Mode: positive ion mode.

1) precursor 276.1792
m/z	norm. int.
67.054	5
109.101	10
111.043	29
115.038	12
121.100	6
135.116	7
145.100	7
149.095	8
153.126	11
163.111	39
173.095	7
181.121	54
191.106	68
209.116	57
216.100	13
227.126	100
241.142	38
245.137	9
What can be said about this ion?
Level 3: related to the [M+NH4]+ ion of 4-Oxododecanedioic acid, O=C(O)CCCCCCCC(=O)CCC(=O)O, with +CH2 (+14.0157 Da). That gives C13H22O5 ([M+NH4]+). The formula is firmer than the structure. Eluted at 6.6 min.
Peaks:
m/z 241.142 C13H21O4+ loss of H2O + NH3
m/z 227.126 C12H19O4+ loss of CH7NO
m/z 209.116 C12H17O3+ loss of CH9NO2
m/z 191.106 C12H15O2+ loss of CH11NO3
m/z 181.121 C11H17O2+ loss of C2H9NO3
m/z 173.095 C12H13O+
m/z 163.111 C11H15O+
m/z 153.126 C10H17O+
m/z 149.095 C10H13O+
m/z 145.100 C11H13+
m/z 135.116 C10H15+
m/z 121.100 C9H13+
m/z 111.043 C6H7O2+
m/z 109.101 C8H13+

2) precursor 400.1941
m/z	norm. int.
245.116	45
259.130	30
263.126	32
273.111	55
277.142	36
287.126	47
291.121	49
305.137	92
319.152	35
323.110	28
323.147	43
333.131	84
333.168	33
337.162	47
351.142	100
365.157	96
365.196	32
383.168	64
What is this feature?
Likely formula C19H26O8 ([M+NH4]+, ion C19H30NO8+). Estimated probability 0.97. Eluted at 6.6 min.
Peaks:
m/z 383.168 C19H27O8+ loss of NH3
m/z 365.157 C19H25O7+ loss of H2O + NH3
m/z 351.142 C18H23O7+ loss of CH7NO
m/z 337.162 C18H25O6+ loss of CH5NO2
m/z 333.131 C18H21O6+ loss of CH9NO2
m/z 323.147 C17H23O6+ loss of C2H7NO2
m/z 323.110 C16H19O7+ loss of C3H11NO
m/z 319.152 C18H23O5+ loss of CH7NO3
m/z 305.137 C17H21O5+ loss of C2H9NO3
m/z 291.121 C16H19O5+
m/z 287.126 C17H19O4+
m/z 277.142 C16H21O4+
m/z 273.111 C16H17O4+
m/z 263.126 C15H19O4+

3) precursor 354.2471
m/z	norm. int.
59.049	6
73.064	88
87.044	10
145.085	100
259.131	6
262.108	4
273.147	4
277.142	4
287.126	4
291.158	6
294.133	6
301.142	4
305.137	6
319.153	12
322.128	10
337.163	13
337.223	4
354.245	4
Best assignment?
Likely formula C16H32O7 ([M+NH4]+, ion C16H36NO7+). Likely class: Organooxygen compounds. Estimated probability 0.98. Eluted at 6.6 min.
Peaks:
m/z 354.245 precursor
m/z 145.085 C7H13O3+
m/z 87.044 C4H7O2+
m/z 73.064 C4H9O+
m/z 59.049 C3H7O+

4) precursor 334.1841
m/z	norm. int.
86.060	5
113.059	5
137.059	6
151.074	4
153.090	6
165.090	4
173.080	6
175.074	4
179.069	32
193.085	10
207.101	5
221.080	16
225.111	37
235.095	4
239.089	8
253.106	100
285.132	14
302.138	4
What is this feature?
Likely formula C15H24O7 ([M+NH4]+, ion C15H28NO7+). Estimated probability 0.94. Eluted at 6.6 min.
Peaks:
m/z 285.132 C14H21O6+ loss of CH7NO
m/z 253.106 C13H17O5+ loss of C2H11NO2
m/z 239.089 C12H15O5+ loss of C3H13NO2
m/z 225.111 C12H17O4+
m/z 221.080 C12H13O4+
m/z 207.101 C12H15O3+
m/z 179.069 C10H11O3+
m/z 173.080 C8H13O4+
m/z 153.090 C9H13O2+
m/z 151.074 C9H11O2+
m/z 137.059 C8H9O2+
m/z 113.059 C6H9O2+

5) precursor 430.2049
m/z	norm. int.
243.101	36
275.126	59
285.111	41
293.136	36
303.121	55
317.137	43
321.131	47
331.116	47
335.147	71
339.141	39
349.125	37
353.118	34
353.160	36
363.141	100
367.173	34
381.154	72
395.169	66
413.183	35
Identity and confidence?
Likely formula C20H28O9 ([M+NH4]+, ion C20H32NO9+). Estimated probability 0.96. Eluted at 6.6 min.
Peaks:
m/z 367.173 C19H27O7+ loss of CH5NO2
m/z 363.141 C19H23O7+ loss of CH9NO2
m/z 349.125 C18H21O7+ loss of C2H11NO2
m/z 339.141 C17H23O7+ loss of C3H9NO2
m/z 335.147 C18H23O6+ loss of C2H9NO3
m/z 331.116 C18H19O6+ loss of C2H13NO3
m/z 321.131 C17H21O6+
m/z 317.137 C18H21O5+
m/z 303.121 C17H19O5+
m/z 293.136 C16H21O5+
m/z 285.111 C17H17O4+

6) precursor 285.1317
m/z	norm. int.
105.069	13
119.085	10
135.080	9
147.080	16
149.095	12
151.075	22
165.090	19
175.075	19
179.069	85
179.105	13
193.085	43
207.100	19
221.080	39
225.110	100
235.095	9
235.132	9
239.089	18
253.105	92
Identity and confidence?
Likely formula C14H20O6 ([M+H]+, ion C14H21O6+). Estimated probability 0.98. Eluted at 6.6 min.
Peaks:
m/z 253.105 C13H17O5+ loss of CH4O
m/z 239.089 C12H15O5+ loss of C2H6O
m/z 235.095 C13H15O4+ loss of CH6O2
m/z 225.110 C12H17O4+ loss of C2H4O2
m/z 221.080 C12H13O4+ loss of C2H8O2
m/z 207.100 C12H15O3+ loss of C2H6O3
m/z 193.085 C11H13O3+ loss of C3H8O3
m/z 179.105 C11H15O2+
m/z 179.069 C10H11O3+
m/z 175.075 C11H11O2+
m/z 165.090 C10H13O2+
m/z 151.075 C9H11O2+
m/z 149.095 C10H13O+
m/z 147.080 C10H11O+
m/z 135.080 C9H11O+
m/z 119.085 C9H11+
m/z 105.069 C8H9+

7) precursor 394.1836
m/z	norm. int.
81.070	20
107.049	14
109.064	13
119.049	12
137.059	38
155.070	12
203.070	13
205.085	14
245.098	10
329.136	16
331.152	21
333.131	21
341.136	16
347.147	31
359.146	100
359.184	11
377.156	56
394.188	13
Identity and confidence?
Likely formula C20H24O7 ([M+NH4]+, ion C20H28NO7+). Estimated probability 0.96. Eluted at 6.6 min.
Peaks:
m/z 394.188 precursor
m/z 377.156 C20H25O7+ loss of NH3
m/z 359.146 C20H23O6+ loss of H2O + NH3
m/z 347.147 C19H23O6+ loss of CH5NO
m/z 341.136 C20H21O5+ loss of 2 H2O + NH3
m/z 333.131 C18H21O6+ loss of C2H7NO
m/z 331.152 C19H23O5+ loss of CH5NO2
m/z 329.136 C19H21O5+ loss of CH7NO2
m/z 205.085 C12H13O3+
m/z 203.070 C12H11O3+
m/z 155.070 C8H11O3+
m/z 137.059 C8H9O2+
m/z 119.049 C8H7O+
m/z 109.064 C7H9O+
m/z 107.049 C7H7O+
m/z 81.070 C6H9+

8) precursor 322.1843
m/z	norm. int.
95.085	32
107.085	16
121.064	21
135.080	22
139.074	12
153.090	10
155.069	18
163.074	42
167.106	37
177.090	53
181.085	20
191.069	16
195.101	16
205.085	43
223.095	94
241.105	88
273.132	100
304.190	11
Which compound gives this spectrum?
Likely formula C14H24O7 ([M+NH4]+, ion C14H28NO7+). Estimated probability 0.99. Eluted at 6.6 min.
Peaks:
m/z 273.132 C13H21O6+ loss of CH7NO
m/z 241.105 C12H17O5+ loss of C2H11NO2
m/z 223.095 C12H15O4+ loss of C2H13NO3
m/z 205.085 C12H13O3+
m/z 195.101 C11H15O3+
m/z 191.069 C11H11O3+
m/z 177.090 C11H13O2+
m/z 167.106 C10H15O2+
m/z 163.074 C10H11O2+
m/z 155.069 C8H11O3+
m/z 153.090 C9H13O2+
m/z 139.074 C8H11O2+
m/z 135.080 C9H11O+
m/z 121.064 C8H9O+
m/z 107.085 C8H11+
m/z 95.085 C7H11+

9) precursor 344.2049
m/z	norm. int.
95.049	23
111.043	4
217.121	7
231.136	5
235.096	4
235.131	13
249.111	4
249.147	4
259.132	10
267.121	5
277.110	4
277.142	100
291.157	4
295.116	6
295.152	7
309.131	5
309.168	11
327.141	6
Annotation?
Likely formula C17H26O6 ([M+NH4]+, ion C17H30NO6+). Estimated probability 1.00. Eluted at 6.6 min.
Peaks:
m/z 309.168 C17H25O5+ loss of H2O + NH3
m/z 295.152 C16H23O5+ loss of CH7NO
m/z 291.157 C17H23O4+ loss of 2 H2O + NH3
m/z 277.142 C16H21O4+ loss of CH9NO2
m/z 267.121 C14H19O5+ loss of C3H11NO
m/z 259.132 C16H19O3+ loss of CH11NO3
m/z 249.147 C15H21O3+ loss of C2H9NO3
m/z 249.111 C14H17O4+ loss of C3H13NO2
m/z 235.131 C14H19O3+
m/z 231.136 C15H19O2+
m/z 217.121 C14H17O2+
m/z 95.049 C6H7O+

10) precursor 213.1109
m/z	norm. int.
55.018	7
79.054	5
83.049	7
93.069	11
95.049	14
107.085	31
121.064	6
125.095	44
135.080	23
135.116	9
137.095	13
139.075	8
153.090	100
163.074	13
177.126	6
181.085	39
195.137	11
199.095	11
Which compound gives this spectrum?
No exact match. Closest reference: Genipin, COC(=O)C1=COC(O)C2C(CO)=CCC12 ([M+H-H2O]+ 209.0808), shifted by +4.0313 (+H4). Ion formula C11H17O4+. The formula is firmer than the structure. Eluted at 6.6 min.
Peaks:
m/z 199.095 C10H15O4+ loss of CH2
m/z 181.085 C10H13O3+ loss of CH4O
m/z 163.074 C10H11O2+ loss of CH6O2
m/z 153.090 C9H13O2+ loss of C2H4O2
m/z 137.095 C9H13O+ loss of C2H4O3
m/z 135.080 C9H11O+ loss of C2H6O3
m/z 125.095 C8H13O+ loss of C3H4O3
m/z 121.064 C8H9O+ loss of C3H8O3
m/z 107.085 C8H11+
m/z 95.049 C6H7O+
m/z 93.069 C7H9+
m/z 83.049 C5H7O+
m/z 79.054 C6H7+
m/z 55.018 C3H3O+

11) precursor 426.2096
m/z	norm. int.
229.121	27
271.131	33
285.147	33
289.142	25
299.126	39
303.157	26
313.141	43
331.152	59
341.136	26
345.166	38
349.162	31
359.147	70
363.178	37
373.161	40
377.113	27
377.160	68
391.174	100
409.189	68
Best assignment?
Likely formula C21H28O8 ([M+NH4]+, ion C21H32NO8+). Estimated probability 0.94. Eluted at 6.6 min.
Peaks:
m/z 391.174 C21H27O7+ loss of H2O + NH3
m/z 363.178 C20H27O6+ loss of CH5NO2
m/z 359.147 C20H23O6+ loss of CH9NO2
m/z 349.162 C19H25O6+ loss of C2H7NO2
m/z 341.136 C20H21O5+ loss of CH11NO3
m/z 331.152 C19H23O5+ loss of C2H9NO3
m/z 313.141 C19H21O4+
m/z 303.157 C18H23O4+
m/z 299.126 C18H19O4+
m/z 289.142 C17H21O4+
m/z 285.147 C18H21O3+
m/z 229.121 C15H17O2+

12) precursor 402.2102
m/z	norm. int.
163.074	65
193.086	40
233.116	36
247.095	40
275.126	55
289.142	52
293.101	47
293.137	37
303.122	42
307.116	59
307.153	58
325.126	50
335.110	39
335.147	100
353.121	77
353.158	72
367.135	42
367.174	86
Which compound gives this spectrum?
Likely formula C19H28O8 ([M+NH4]+, ion C19H32NO8+). Estimated probability 0.95. Eluted at 6.7 min.
Peaks:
m/z 367.174 C19H27O7+ loss of H2O + NH3
m/z 353.158 C18H25O7+ loss of CH7NO
m/z 335.147 C18H23O6+ loss of CH9NO2
m/z 325.126 C16H21O7+ loss of C3H11NO
m/z 307.153 C17H23O5+ loss of C2H9NO3
m/z 307.116 C16H19O6+ loss of C3H13NO2
m/z 303.122 C17H19O5+ loss of C2H13NO3
m/z 293.137 C16H21O5+
m/z 289.142 C17H21O4+
m/z 275.126 C16H19O4+
m/z 193.086 C11H13O3+
m/z 163.074 C10H11O2+

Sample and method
Source given for the study: environmental samples
Preparation in this study: PPL solid-phase extraction of DOM; reversed-phase LC-MS/MS, mostly positive mode, on Orbitrap instruments (Q Exactive, Q Exactive HF, LTQ Orbitrap Elite, ID-X).
Material: algae extract 15% in marine DOM
Extract: PPL solid-phase extraction
Method: laboratory 30
Title: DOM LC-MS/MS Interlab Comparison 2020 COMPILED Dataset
